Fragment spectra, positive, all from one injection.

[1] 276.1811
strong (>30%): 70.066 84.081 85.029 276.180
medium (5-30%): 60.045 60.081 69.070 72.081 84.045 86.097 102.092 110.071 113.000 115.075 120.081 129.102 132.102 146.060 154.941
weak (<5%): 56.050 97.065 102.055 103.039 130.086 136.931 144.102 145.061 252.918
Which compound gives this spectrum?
Fragments are those of a acylcarnitine. Mass fits CAR 6:0;O, C13H25NO5, as [M+H]+. Only the carbons, unsaturation and extra oxygens of the chain are known. Elutes at 0.8 min.
Fragment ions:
  276.180: C13H26NO5+ (precursor)
  146.060: C9H8NO+ (C4H18O4 lost)
  132.102: C6H14NO2+ (C7H12O3 lost)
  130.086: C6H12NO2+ (C7H14O3 lost)
  120.081: C8H10N+ (C5H16O5 lost)
  115.075: C6H11O2+ (C7H15NO3 lost)
  102.092: C5H12NO+ (C8H14O4 lost)
  97.065: C6H9O+ (C7H17NO4 lost)
  86.097: C5H12N+ (C8H14O5 lost)
  85.029: C4H5O2+ (C9H21NO3 lost)
  84.081: C5H10N+ (C8H16O5 lost)
  84.045: C4H6NO+ (C9H20O4 lost)
  72.081: C4H10N+
  70.066: C4H8N+
  69.070: C5H9+
  60.081: C3H10N+
  60.045: C2H6NO+

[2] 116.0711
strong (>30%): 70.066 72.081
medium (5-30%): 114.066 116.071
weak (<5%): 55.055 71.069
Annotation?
Composition C5H10NO2+; not identified further. May be an in-source fragment. (p = 1.00). Elutes at 0.5 min.
Fragment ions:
  116.071: C5H10NO2+ (precursor)
  72.081: C4H10N+ (CO2 lost)
  70.066: C4H8N+ (CH2O2 lost)
  55.055: C4H7+ (CH3NO2 lost)

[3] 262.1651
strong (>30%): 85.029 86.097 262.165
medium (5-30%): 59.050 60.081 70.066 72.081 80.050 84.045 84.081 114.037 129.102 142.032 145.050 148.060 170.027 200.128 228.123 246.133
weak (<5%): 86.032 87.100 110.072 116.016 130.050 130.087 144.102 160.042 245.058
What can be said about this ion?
acylcarnitine; CAR 5:0;O; C12H23NO5; [M+H]+. The places of the oxygens and of any double bond are not determined. Elutes at 0.5 min.
Fragment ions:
  262.165: C12H24NO5+ (precursor)
  246.133: C11H20NO5+ (CH4 lost)
  228.123: C11H18NO4+ (CH6O lost)
  200.128: C10H18NO3+ (C2H6O2 lost)
  148.060: C5H10NO4+ (C7H14O lost)
  145.050: C6H9O4+ (C6H15NO lost)
  86.097: C5H12N+ (C7H12O5 lost)
  85.029: C4H5O2+ (C8H19NO3 lost)
  84.081: C5H10N+ (C7H14O5 lost)
  84.045: C4H6NO+ (C8H18O4 lost)
  80.050: C5H6N+ (C7H18O5 lost)
  72.081: C4H10N+ (C8H14O5 lost)
  70.066: C4H8N+ (C8H16O5 lost)
  60.081: C3H10N+
  59.050: C3H7O+

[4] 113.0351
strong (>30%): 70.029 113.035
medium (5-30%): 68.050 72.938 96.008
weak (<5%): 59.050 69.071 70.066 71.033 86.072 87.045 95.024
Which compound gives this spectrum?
Uracil, C4H4N2O2, [M+H]+, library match (level 2). SMILES O=c1cc[nH]c(=O)[nH]1. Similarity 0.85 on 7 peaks. Elutes at 0.7 min.
Fragment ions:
  113.035: C4H5N2O2+ (precursor)
  96.008: C4H2NO2+ (NH3 lost)
  95.024: C4H3N2O+ (H2O lost)
  70.029: C3H4NO+ (HNCO lost)

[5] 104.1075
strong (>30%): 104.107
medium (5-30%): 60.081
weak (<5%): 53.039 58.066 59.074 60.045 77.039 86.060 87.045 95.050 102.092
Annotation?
Composition C5H14NO+; not identified further. May be an in-source fragment. (p = 0.99). Elutes at 0.6 min.
Fragment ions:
  104.107: C5H14NO+ (precursor)
  60.081: C3H10N+ (C2H4O lost)
  60.045: C2H6NO+ (C3H8 lost)
  58.066: C3H8N+ (C2H6O lost)
  53.039: C4H5+ (CH9NO lost)

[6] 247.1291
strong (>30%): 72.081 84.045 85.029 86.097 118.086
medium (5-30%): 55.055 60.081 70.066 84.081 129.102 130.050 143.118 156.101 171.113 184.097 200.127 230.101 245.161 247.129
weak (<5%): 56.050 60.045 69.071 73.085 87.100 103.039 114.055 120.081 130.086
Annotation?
C10H19N2O5+; most likely C10H18N2O5 as [M+H]+. No structure assigned. (p = 0.92). Elutes at 0.6 min.
Fragment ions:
  247.129: C10H19N2O5+ (precursor)
  184.097: C9H14NO3+ (CH5NO2 lost)
  171.113: C8H15N2O2+ (C2H4O3 lost)
  156.101: C8H14NO2+ (C2H5NO3 lost)
  143.118: C7H15N2O+ (C3H4O4 lost)
  130.050: C5H8NO3+ (C5H11NO2 lost)
  129.102: C6H13N2O+ (C4H6O4 lost)
  120.081: C8H10N+ (C2H9NO5 lost)
  118.086: C5H12NO2+ (C5H7NO3 lost)
  86.097: C5H12N+ (C5H7NO5 lost)
  85.029: C4H5O2+ (C6H14N2O3 lost)
  84.081: C5H10N+ (C5H9NO5 lost)
  84.045: C4H6NO+ (C6H13NO4 lost)
  72.081: C4H10N+ (C6H9NO5 lost)
  70.066: C4H8N+ (C6H11NO5 lost)
  60.081: C3H10N+ (C7H9NO5 lost)
  60.045: C2H6NO+ (C8H13NO4 lost)
  56.050: C3H6N+ (C7H13NO5 lost)
  55.055: C4H7+ (C6H12N2O5 lost)
Possible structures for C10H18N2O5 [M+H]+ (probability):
  gamma-glutamylvaline, CC(C)C(NC(=O)CCC(N)C(=O)O)C(=O)O (0.25)
  H-glu-val-oh, CC(C)C(NC(=O)C(N)CCC(=O)O)C(=O)O (0.07)
  Asp-Ile, CCC(C)C(NC(=O)C(N)CC(=O)O)C(=O)O (0.05)
  2-amino-5-[[(1S)-1-carboxybutyl]amino]-5-oxopentanoic acid, CCCC(NC(=O)CCC(N)C(=O)O)C(=O)O (0.04)
  something else (0.59)

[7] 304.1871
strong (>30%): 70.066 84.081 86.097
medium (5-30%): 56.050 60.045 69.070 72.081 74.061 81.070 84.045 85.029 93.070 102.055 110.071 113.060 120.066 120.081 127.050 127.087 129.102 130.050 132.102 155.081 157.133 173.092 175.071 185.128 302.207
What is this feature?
C13H26N3O5+; most likely C13H25N3O5 as [M+H]+. No structure assigned. (p = 0.97). Elutes at 0.9 min.
Fragment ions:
  185.128: C9H17N2O2+ (C4H9NO3 lost)
  175.071: C6H11N2O4+ (C7H15NO lost)
  173.092: C7H13N2O3+ (C6H13NO2 lost)
  157.133: C8H17N2O+ (C5H9NO4 lost)
  155.081: C7H11N2O2+ (C6H15NO3 lost)
  132.102: C6H14NO2+ (C7H12N2O3 lost)
  130.050: C5H8NO3+ (C8H18N2O2 lost)
  129.102: C6H13N2O+ (C7H13NO4 lost)
  127.087: C6H11N2O+ (C7H15NO4 lost)
  127.050: C5H7N2O2+ (C8H19NO3 lost)
  120.081: C8H10N+ (C5H16N2O5 lost)
  120.066: C4H10NO3+ (C9H16N2O2 lost)
  113.060: C6H9O2+ (C7H17N3O3 lost)
  110.071: C5H8N3+ (C8H18O5 lost)
  102.055: C4H8NO2+
  93.070: C7H9+
  86.097: C5H12N+
  85.029: C4H5O2+
  84.081: C5H10N+
  84.045: C4H6NO+
  81.070: C6H9+
  74.061: C3H8NO+
  72.081: C4H10N+
  70.066: C4H8N+
  69.070: C5H9+
  60.045: C2H6NO+
  56.050: C3H6N+

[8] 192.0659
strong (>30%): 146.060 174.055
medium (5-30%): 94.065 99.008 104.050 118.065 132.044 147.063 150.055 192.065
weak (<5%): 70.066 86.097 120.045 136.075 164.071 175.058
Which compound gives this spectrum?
Composition C10H10NO3+; not identified further. (p = 1.00). Elutes at 0.6 min.
Fragment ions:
  192.065: C10H10NO3+ (precursor)
  174.055: C10H8NO2+ (H2O lost)
  150.055: C8H8NO2+ (C2H2O lost)
  146.060: C9H8NO+ (CH2O2 lost)
  132.044: C8H6NO+ (C2H4O2 lost)
  118.065: C8H8N+ (C2H2O3 lost)
  104.050: C7H6N+ (C3H4O3 lost)
  99.008: C4H3O3+ (C6H7N lost)
  94.065: C6H8N+ (C4H2O3 lost)

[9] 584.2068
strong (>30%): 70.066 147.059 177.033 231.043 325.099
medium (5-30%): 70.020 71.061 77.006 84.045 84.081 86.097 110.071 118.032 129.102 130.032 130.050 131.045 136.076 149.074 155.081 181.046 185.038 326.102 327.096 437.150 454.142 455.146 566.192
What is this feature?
C21H38N5O10S2+; most likely C21H37N5O10S2 as [M+H]+. No structure assigned. (p = 0.94). Elutes at 0.7 min.
Fragment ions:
  185.038: C7H9N2O2S+
  177.033: C5H9N2O3S+
  155.081: C7H11N2O2+
  149.074: C5H13N2OS+
  147.059: C5H11N2OS+
  136.076: C8H10NO+
  131.045: C4H7N2O3+
  130.050: C5H8NO3+
  130.032: C5H8NOS+
  129.102: C6H13N2O+
  118.032: C4H8NOS+
  110.071: C5H8N3+
  86.097: C5H12N+
  84.081: C5H10N+
  84.045: C4H6NO+
  77.006: C2H5OS+
  71.061: C3H7N2+
  70.066: C4H8N+
Possible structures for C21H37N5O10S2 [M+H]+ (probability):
  CC(C)(CO)C(O)C(=O)NCCC(=O)NCCSSCC(NC(=O)CCC(N)C(=O)O)C(=O)NCC(=O)O (in silico) (0.23)
  something else (0.77)

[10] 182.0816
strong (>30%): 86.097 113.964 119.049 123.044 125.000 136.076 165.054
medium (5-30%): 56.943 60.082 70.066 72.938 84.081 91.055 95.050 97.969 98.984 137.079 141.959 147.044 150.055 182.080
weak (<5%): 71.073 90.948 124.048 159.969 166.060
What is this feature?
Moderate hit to Tyrosine, NC(Cc1ccc(O)cc1)C(=O)O; C9H11NO3 as [M+H]+. The formula is firmer than the structure. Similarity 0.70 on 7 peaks. Elutes at 0.6 min.
Fragment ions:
  182.080: C9H12NO3+ (precursor)
  165.054: C9H9O3+ (NH3 lost)
  147.044: C9H7O2+ (H2O + NH3 lost)
  136.076: C8H10NO+ (CH2O2 lost)
  123.044: C7H7O2+ (C2H5NO lost)
  119.049: C8H7O+ (CH5NO2 lost)
  95.050: C6H7O+ (C3H5NO2 lost)
  91.055: C7H7+ (C2H5NO3 lost)

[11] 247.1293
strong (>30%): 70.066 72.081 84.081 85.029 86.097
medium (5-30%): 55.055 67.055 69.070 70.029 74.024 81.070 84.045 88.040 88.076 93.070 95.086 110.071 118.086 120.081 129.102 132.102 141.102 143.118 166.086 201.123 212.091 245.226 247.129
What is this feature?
C10H19N2O5+; most likely C10H18N2O5 as [M+H]+. No structure assigned. Likely class: Carboxylic acids and derivatives. (p = 0.96). Elutes at 0.9 min.
Fragment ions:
  247.129: C10H19N2O5+ (precursor)
  212.091: C10H14NO4+ (H2O + NH3 lost)
  201.123: C9H17N2O3+ (CH2O2 lost)
  166.086: C9H12NO2+ (CH7NO3 lost)
  143.118: C7H15N2O+ (C3H4O4 lost)
  141.102: C7H13N2O+ (C3H6O4 lost)
  132.102: C6H14NO2+ (C4H5NO3 lost)
  129.102: C6H13N2O+ (C4H6O4 lost)
  120.081: C8H10N+ (C2H9NO5 lost)
  118.086: C5H12NO2+ (C5H7NO3 lost)
  95.086: C7H11+ (C3H8N2O5 lost)
  93.070: C7H9+ (C3H10N2O5 lost)
  88.076: C4H10NO+ (C6H9NO4 lost)
  88.040: C3H6NO2+ (C7H13NO3 lost)
  86.097: C5H12N+ (C5H7NO5 lost)
  85.029: C4H5O2+ (C6H14N2O3 lost)
  84.081: C5H10N+ (C5H9NO5 lost)
  84.045: C4H6NO+ (C6H13NO4 lost)
  81.070: C6H9+ (C4H10N2O5 lost)
  74.024: C2H4NO2+ (C8H15NO3 lost)
  72.081: C4H10N+ (C6H9NO5 lost)
  70.066: C4H8N+ (C6H11NO5 lost)
  70.029: C3H4NO+ (C7H15NO4 lost)
  69.070: C5H9+ (C5H10N2O5 lost)
  67.055: C5H7+ (C5H12N2O5 lost)
  55.055: C4H7+ (C6H12N2O5 lost)
Possible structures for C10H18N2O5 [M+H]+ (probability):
  Asp-Ile, CCC(C)C(NC(=O)C(N)CC(=O)O)C(=O)O (0.09)
  aspartylleucine, CC(C)CC(NC(=O)C(N)CC(=O)O)C(=O)O (0.04)
  something else (0.87)

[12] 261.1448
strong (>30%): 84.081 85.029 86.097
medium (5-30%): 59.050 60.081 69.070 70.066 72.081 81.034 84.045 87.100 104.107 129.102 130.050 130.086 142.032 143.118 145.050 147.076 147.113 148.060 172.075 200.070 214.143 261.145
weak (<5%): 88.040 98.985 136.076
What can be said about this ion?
Tentative: Leu-Glu (C11H20N2O5, [M+H]+), CC(C)CC(N)C(=O)NC(CCC(=O)O)C(=O)O, or a close isomer. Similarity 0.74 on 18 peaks. Elutes at 0.5 min.
Fragment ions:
  261.145: C11H21N2O5+ (precursor)
  148.060: C5H10NO4+ (C6H11NO lost)
  147.113: C6H15N2O2+ (C5H6O3 lost)
  147.076: C5H11N2O3+ (C6H10O2 lost)
  143.118: C7H15N2O+ (C4H6O4 lost)
  136.076: C8H10NO+ (C3H11NO4 lost)
  130.086: C6H12NO2+ (C5H9NO3 lost)
  130.050: C5H8NO3+ (C6H13NO2 lost)
  129.102: C6H13N2O+ (C5H8O4 lost)
  86.097: C5H12N+ (C6H9NO5 lost)
  85.029: C4H5O2+ (C7H16N2O3 lost)
  84.081: C5H10N+ (C6H11NO5 lost)
  84.045: C4H6NO+ (C7H15NO4 lost)
  72.081: C4H10N+ (C7H11NO5 lost)
  70.066: C4H8N+ (C7H13NO5 lost)
  69.070: C5H9+ (C6H12N2O5 lost)

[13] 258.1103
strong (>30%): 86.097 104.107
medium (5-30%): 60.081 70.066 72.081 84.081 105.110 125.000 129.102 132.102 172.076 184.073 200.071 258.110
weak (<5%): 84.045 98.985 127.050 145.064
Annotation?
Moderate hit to Glycero-3-phosphocholine, C[N+](C)(C)CCOP(=O)([O-])OCC(O)CO; C8H20NO6P as [M+H]+. The formula is firmer than the structure. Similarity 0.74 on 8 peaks. Elutes at 0.5 min.
Fragment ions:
  258.110: C8H21NO6P+ (precursor)
  184.073: C5H15NO4P+ (C3H6O2 lost)
  125.000: C2H6O4P+ (C6H15NO2 lost)
  104.107: C5H14NO+ (C3H7O5P lost)
  98.985: H4O4P+ (C8H17NO2 lost)
  86.097: C5H12N+ (C3H9O6P lost)
  60.081: C3H10N+ (C5H11O6P lost)

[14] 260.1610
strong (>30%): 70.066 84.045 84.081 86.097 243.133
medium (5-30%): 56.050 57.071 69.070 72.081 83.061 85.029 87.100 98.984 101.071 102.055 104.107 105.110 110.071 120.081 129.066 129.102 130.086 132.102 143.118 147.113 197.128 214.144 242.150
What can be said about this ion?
C11H22N3O4+; most likely C11H21N3O4 as [M+H]+. No structure assigned. Likely class: Carboxylic acids and derivatives. (p = 0.98). Elutes at 0.8 min.
Fragment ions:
  242.150: C11H20N3O3+ (H2O lost)
  197.128: C10H17N2O2+ (CH5NO2 lost)
  147.113: C6H15N2O2+ (C5H7NO2 lost)
  143.118: C7H15N2O+ (C4H7NO3 lost)
  132.102: C6H14NO2+ (C5H8N2O2 lost)
  130.086: C6H12NO2+ (C5H10N2O2 lost)
  129.102: C6H13N2O+ (C5H9NO3 lost)
  129.066: C5H9N2O2+ (C6H13NO2 lost)
  120.081: C8H10N+ (C3H12N2O4 lost)
  110.071: C5H8N3+ (C6H14O4 lost)
  104.107: C5H14NO+ (C6H8N2O3 lost)
  102.055: C4H8NO2+ (C7H14N2O2 lost)
  101.071: C4H9N2O+ (C7H13NO3 lost)
  86.097: C5H12N+ (C6H10N2O4 lost)
  85.029: C4H5O2+ (C7H17N3O2 lost)
  84.081: C5H10N+ (C6H12N2O4 lost)
  84.045: C4H6NO+ (C7H16N2O3 lost)
  83.061: C4H7N2+ (C7H15NO4 lost)
  72.081: C4H10N+ (C7H12N2O4 lost)
  70.066: C4H8N+ (C7H14N2O4 lost)
  69.070: C5H9+ (C6H13N3O4 lost)
  57.071: C4H9+
  56.050: C3H6N+
Possible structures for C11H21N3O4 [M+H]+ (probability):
  Gln-Ile, CCC(C)C(NC(=O)C(N)CCC(N)=O)C(=O)O (0.32)
  Gln-Leu, CC(C)CC(NC(=O)C(N)CCC(N)=O)C(=O)O (0.04)
  something else (0.64)

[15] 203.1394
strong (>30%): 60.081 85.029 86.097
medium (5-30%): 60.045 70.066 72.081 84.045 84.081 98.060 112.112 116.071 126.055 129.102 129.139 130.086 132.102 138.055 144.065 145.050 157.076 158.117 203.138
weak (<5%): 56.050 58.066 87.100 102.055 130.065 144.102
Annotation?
C9H19N2O3+; most likely C9H18N2O3 as [M+H]+. No structure assigned. (p = 0.76). Elutes at 0.5 min.
Fragment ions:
  203.138: C9H19N2O3+ (precursor)
  158.117: C8H16NO2+ (CH3NO lost)
  144.102: C7H14NO2+ (C2H5NO lost)
  144.065: C6H10NO3+ (C3H9N lost)
  132.102: C6H14NO2+ (C3H5NO lost)
  130.086: C6H12NO2+ (C3H7NO lost)
  129.139: C7H17N2+ (C2H2O3 lost)
  129.102: C6H13N2O+ (C3H6O2 lost)
  126.055: C6H8NO2+ (C3H11NO lost)
  116.071: C5H10NO2+ (C4H9NO lost)
  112.112: C7H14N+ (C2H5NO3 lost)
  102.055: C4H8NO2+ (C5H11NO lost)
  98.060: C5H8NO+ (C4H11NO2 lost)
  86.097: C5H12N+ (C4H7NO3 lost)
  85.029: C4H5O2+ (C5H14N2O lost)
  84.081: C5H10N+ (C4H9NO3 lost)
  84.045: C4H6NO+ (C5H13NO2 lost)
  72.081: C4H10N+ (C5H9NO3 lost)
  70.066: C4H8N+ (C5H11NO3 lost)
  60.081: C3H10N+ (C6H9NO3 lost)
  60.045: C2H6NO+ (C7H13NO2 lost)
  58.066: C3H8N+ (C6H11NO3 lost)
  56.050: C3H6N+ (C6H13NO3 lost)

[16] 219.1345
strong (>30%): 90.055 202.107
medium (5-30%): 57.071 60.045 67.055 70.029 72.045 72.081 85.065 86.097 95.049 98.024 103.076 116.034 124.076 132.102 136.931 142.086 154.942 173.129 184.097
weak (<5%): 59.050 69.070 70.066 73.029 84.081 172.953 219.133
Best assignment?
C9H19N2O4+; most likely C9H18N2O4 as [M+H]+. No structure assigned. (p = 0.95). Elutes at 0.8 min.
Fragment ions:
  219.133: C9H19N2O4+ (precursor)
  202.107: C9H16NO4+ (NH3 lost)
  184.097: C9H14NO3+ (H2O + NH3 lost)
  173.129: C8H17N2O2+ (CH2O2 lost)
  142.086: C7H12NO2+ (C2H7NO2 lost)
  132.102: C6H14NO2+ (C3H5NO2 lost)
  124.076: C7H10NO+ (C2H9NO3 lost)
  116.034: C4H6NO3+ (C5H13NO lost)
  103.076: C5H11O2+ (C4H8N2O2 lost)
  98.024: C4H4NO2+ (C5H15NO2 lost)
  95.049: C6H7O+ (C3H12N2O3 lost)
  90.055: C3H8NO2+ (C6H11NO2 lost)
  86.097: C5H12N+ (C4H7NO4 lost)
  85.065: C5H9O+ (C4H10N2O3 lost)
  72.081: C4H10N+ (C5H9NO4 lost)
  72.045: C3H6NO+ (C6H13NO3 lost)
  70.029: C3H4NO+ (C6H15NO3 lost)
  69.070: C5H9+ (C4H10N2O4 lost)
  67.055: C5H7+ (C4H12N2O4 lost)
  60.045: C2H6NO+ (C7H13NO3 lost)
  59.050: C3H7O+ (C6H12N2O3 lost)
  57.071: C4H9+ (C5H10N2O4 lost)
Possible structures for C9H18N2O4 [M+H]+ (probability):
  Pantothenamide, CC(C)(CO)C(O)C(=O)NCCC(N)=O (0.47)
  CC(C)(CN)C(O)C(=O)NCCC(=O)O (0.04)
  something else (0.49)

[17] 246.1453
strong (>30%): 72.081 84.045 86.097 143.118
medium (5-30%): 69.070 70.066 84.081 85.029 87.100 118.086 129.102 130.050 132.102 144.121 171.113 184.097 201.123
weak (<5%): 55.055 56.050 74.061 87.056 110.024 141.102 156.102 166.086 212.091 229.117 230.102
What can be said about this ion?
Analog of Gly-Ile (CCC(C)C(NC(=O)CN)C(=O)O); mass difference +57.0215, +C2H3NO. Formula C10H19N3O4, [M+H]+. Treat the relationship as a lead only. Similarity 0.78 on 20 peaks. Elutes at 0.7 min.
Fragment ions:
  201.123: C9H17N2O3+ (CH3NO lost)
  171.113: C8H15N2O2+ (C2H5NO2 lost)
  143.118: C7H15N2O+ (C3H5NO3 lost)
  141.102: C7H13N2O+ (C3H7NO3 lost)
  132.102: C6H14NO2+ (C4H6N2O2 lost)
  130.050: C5H8NO3+ (C5H12N2O lost)
  129.102: C6H13N2O+ (C4H7NO3 lost)
  118.086: C5H12NO2+ (C5H8N2O2 lost)
  86.097: C5H12N+ (C5H8N2O4 lost)
  84.081: C5H10N+ (C5H10N2O4 lost)
  84.045: C4H6NO+ (C6H14N2O3 lost)
  74.061: C3H8NO+ (C7H12N2O3 lost)
  72.081: C4H10N+ (C6H10N2O4 lost)
  70.066: C4H8N+ (C6H12N2O4 lost)
  69.070: C5H9+ (C5H11N3O4 lost)
  56.050: C3H6N+ (C7H14N2O4 lost)
  55.055: C4H7+ (C6H13N3O4 lost)

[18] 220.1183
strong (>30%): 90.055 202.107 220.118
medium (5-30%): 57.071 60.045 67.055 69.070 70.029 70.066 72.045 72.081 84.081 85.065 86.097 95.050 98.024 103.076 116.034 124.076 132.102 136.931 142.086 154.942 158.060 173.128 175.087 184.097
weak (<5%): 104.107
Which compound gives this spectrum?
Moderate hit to pantothenic acid, CC(C)(CO)C(O)C(=O)NCCC(=O)O; C9H17NO5 as [M+H]+. The formula is firmer than the structure. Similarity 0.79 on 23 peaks. Elutes at 0.6 min.
Fragment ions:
  220.118: C9H18NO5+ (precursor)
  202.107: C9H16NO4+ (H2O lost)
  184.097: C9H14NO3+ (2 H2O lost)
  142.086: C7H12NO2+ (C2H6O3 lost)
  124.076: C7H10NO+ (C2H8O4 lost)
  116.034: C4H6NO3+ (C5H12O2 lost)
  103.076: C5H11O2+ (C4H7NO3 lost)
  98.024: C4H4NO2+ (C5H14O3 lost)
  95.050: C6H7O+ (C3H11NO4 lost)
  90.055: C3H8NO2+ (C6H10O3 lost)
  86.097: C5H12N+ (C4H6O5 lost)
  85.065: C5H9O+ (C4H9NO4 lost)
  72.045: C3H6NO+ (C6H12O4 lost)
  70.029: C3H4NO+ (C6H14O4 lost)
  69.070: C5H9+ (C4H9NO5 lost)
  67.055: C5H7+ (C4H11NO5 lost)
  57.071: C4H9+ (C5H9NO5 lost)

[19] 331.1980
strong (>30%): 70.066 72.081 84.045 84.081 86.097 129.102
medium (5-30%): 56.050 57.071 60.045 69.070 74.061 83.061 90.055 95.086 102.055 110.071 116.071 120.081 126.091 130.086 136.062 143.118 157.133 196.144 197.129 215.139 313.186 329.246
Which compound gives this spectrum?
C14H27N4O5+; most likely C14H26N4O5 as [M+H]+. No structure assigned. (p = 0.96). Elutes at 0.9 min.
Fragment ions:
  215.139: C10H19N2O3+ (C4H8N2O2 lost)
  197.129: C10H17N2O2+ (C4H10N2O3 lost)
  196.144: C10H18N3O+ (C4H9NO4 lost)
  157.133: C8H17N2O+ (C6H10N2O4 lost)
  143.118: C7H15N2O+ (C7H12N2O4 lost)
  130.086: C6H12NO2+
  129.102: C6H13N2O+
  126.091: C7H12NO+
  120.081: C8H10N+
  116.071: C5H10NO2+
  110.071: C5H8N3+
  102.055: C4H8NO2+
  95.086: C7H11+
  90.055: C3H8NO2+
  86.097: C5H12N+
  84.081: C5H10N+
  84.045: C4H6NO+
  83.061: C4H7N2+
  74.061: C3H8NO+
  72.081: C4H10N+
  70.066: C4H8N+
  69.070: C5H9+
  60.045: C2H6NO+
  57.071: C4H9+
  56.050: C3H6N+
Possible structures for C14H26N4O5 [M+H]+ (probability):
  Leu-Gln-Ala, CC(C)CC(N)C(=O)NC(CCC(N)=O)C(=O)NC(C)C(=O)O (0.16)
  Ile-Gln-Ala, CCC(C)C(N)C(=O)NC(CCC(N)=O)C(=O)NC(C)C(=O)O (0.06)
  something else (0.78)

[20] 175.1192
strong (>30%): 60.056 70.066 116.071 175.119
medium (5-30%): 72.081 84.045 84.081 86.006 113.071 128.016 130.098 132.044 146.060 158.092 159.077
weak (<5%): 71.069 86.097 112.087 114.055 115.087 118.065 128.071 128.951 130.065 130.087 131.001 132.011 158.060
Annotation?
Level 3: C6H14N4O2 | [M+H]+ | Arginine or isomer | N=C(N)NCCCC(N)C(=O)O. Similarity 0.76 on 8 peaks. Elutes at 0.6 min.
Fragment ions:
  175.119: C6H15N4O2+ (precursor)
  158.092: C6H12N3O2+ (NH3 lost)
  130.098: C5H12N3O+ (CH3NO lost)
  116.071: C5H10NO2+ (CH5N3 lost)
  112.087: C5H10N3+ (CH5NO2 lost)
  72.081: C4H10N+ (C2H5N3O2 lost)
  70.066: C4H8N+ (C2H7N3O2 lost)

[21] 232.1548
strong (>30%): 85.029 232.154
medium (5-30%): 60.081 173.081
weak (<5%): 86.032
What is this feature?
CAR 4:0, C11H21NO4, [M+H]+ (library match). Elutes at 0.7 min.
Fragment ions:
  232.154: C11H22NO4+ (precursor)
  173.081: C8H13O4+ (C3H9N lost)
  85.029: C4H5O2+ (C7H17NO2 lost)
  60.081: C3H10N+ (C8H12O4 lost)

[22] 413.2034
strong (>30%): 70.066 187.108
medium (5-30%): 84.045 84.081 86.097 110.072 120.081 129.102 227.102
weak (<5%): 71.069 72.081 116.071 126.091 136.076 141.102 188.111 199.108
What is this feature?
C18H29N4O7+; most likely C18H28N4O7 as [M+H]+. No structure assigned. (p = 0.97). Elutes at 0.7 min.
Fragment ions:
  199.108: C9H15N2O3+
  187.108: C8H15N2O3+
  141.102: C7H13N2O+
  129.102: C6H13N2O+
  126.091: C7H12NO+
  120.081: C8H10N+
  116.071: C5H10NO2+
  110.072: C5H8N3+
  86.097: C5H12N+
  84.081: C5H10N+
  84.045: C4H6NO+
  72.081: C4H10N+
  70.066: C4H8N+
Possible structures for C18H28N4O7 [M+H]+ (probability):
  CC(NC(=O)C1CCCN1C(=O)C(CCC(=O)O)NC(=O)C1CCCN1)C(=O)O (in silico) (0.20)
  something else (0.80)

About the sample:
Sample origin: Mus musculus
Mass spectrometer: Q Exactive Plus
Preparation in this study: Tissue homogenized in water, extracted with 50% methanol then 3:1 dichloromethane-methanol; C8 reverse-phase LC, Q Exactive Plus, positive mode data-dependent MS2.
Sample: material: large intestine tissue; time: 10 days of treatment; intestine segment position: A; treatment: vehicle; health: acute Chagas disease (T. cruzi infected)
Data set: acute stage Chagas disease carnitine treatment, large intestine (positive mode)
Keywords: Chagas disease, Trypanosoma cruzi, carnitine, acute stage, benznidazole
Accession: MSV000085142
